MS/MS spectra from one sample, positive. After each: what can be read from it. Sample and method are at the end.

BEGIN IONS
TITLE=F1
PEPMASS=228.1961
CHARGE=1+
228.1961 113 precursor
193.1593 237 C13H21O+ loss of H2O + NH3
176.1518 141
175.1485 722 C13H19+ loss of 2 H2O + NH3
151.1482 130 C11H19+ loss of C2H7NO2
149.1327 106 C11H17+ loss of C2H9NO2
147.1169 142 C11H15+ loss of C2H11NO2
133.1016 240 C10H13+ loss of C3H13NO2
119.0858 229 C9H11+
109.1014 654 C8H13+
97.1013 337 C7H13+
95.0856 999 C7H11+
93.0700 135 C7H9+
83.0857 401 C6H11+
81.0701 431 C6H9+
69.0703 237 C5H9+
67.0546 310 C5H7+
55.0548 180 C4H7+
END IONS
Composition C13H26NO2+; not identified further. Likely class: Fatty Acyls. It comes off at 246 s.

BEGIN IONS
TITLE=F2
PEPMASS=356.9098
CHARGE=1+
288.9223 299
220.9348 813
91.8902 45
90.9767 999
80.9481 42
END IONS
Not annotated. It comes off at 261 s.

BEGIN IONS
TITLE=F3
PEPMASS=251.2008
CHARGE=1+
251.2008 396 precursor
233.1902 411 C16H25O+ loss of H2O
215.1793 522 C16H23+ loss of 2 H2O
191.1799 468 C14H23+ loss of C2H4O2
149.0963 291 C10H13O+
135.1173 305 C10H15+
135.0809 318 C9H11O+
131.0859 305 C10H11+
123.1168 300 C9H15+
121.1013 490 C9H13+
121.0651 304 C8H9O+
109.1014 401 C8H13+
107.0856 544 C8H11+
95.0856 999 C7H11+
93.0699 791 C7H9+
81.0701 812 C6H9+
80.9481 352
67.0546 473 C5H7+
END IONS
Composition C16H27O2+; not identified further. Likely class: Fatty Acyls. It comes off at 263 s.

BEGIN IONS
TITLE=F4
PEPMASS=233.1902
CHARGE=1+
233.1902 767 precursor
216.1833 161
215.1796 999 C16H23+ loss of H2O
189.1641 160 C14H21+ loss of C2H4O
173.1329 196 C13H17+ loss of C3H8O
159.1169 220 C12H15+ loss of C4H10O
147.1172 77 C11H15+ loss of C5H10O
145.1016 137 C11H13+ loss of C5H12O
135.1168 90 C10H15+ loss of C6H10O
133.1015 252 C10H13+
131.0859 208 C10H11+
121.1012 123 C9H13+
119.0858 81 C9H11+
96.9219 219
95.0856 82 C7H11+
91.8921 100
91.0542 99 C7H7+
81.0700 158 C6H9+
END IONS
Composition C16H25O+; not identified further. It comes off at 264 s.

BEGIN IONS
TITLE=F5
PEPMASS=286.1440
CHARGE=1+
286.1440 777 precursor
202.0585 132
201.0551 999 C12H9O3+ from *C(=O)C=CC=Cc1ccc2c(c1)OCO2
173.0600 45 C11H9O2+ from *C=CC=Cc1ccc2c(c1)OCO2
171.0443 48 C11H7O2+
135.0444 173 C8H7O2+
112.0759 63 C6H10NO+ from *C(=O)N1CCCCC1
END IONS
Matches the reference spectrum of Piperine. Formula C17H19NO3, ion [M+H]+, structure O=C(C=CC=Cc1ccc2c(c1)OCO2)N1CCCCC1. Belongs to Alkaloids and derivatives. It comes off at 279 s.

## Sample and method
Source: Homo sapiens
Instrument: Q Exactive
Material: serum
Dataset: U19 T1000 Serum Untargeted Metabolomics
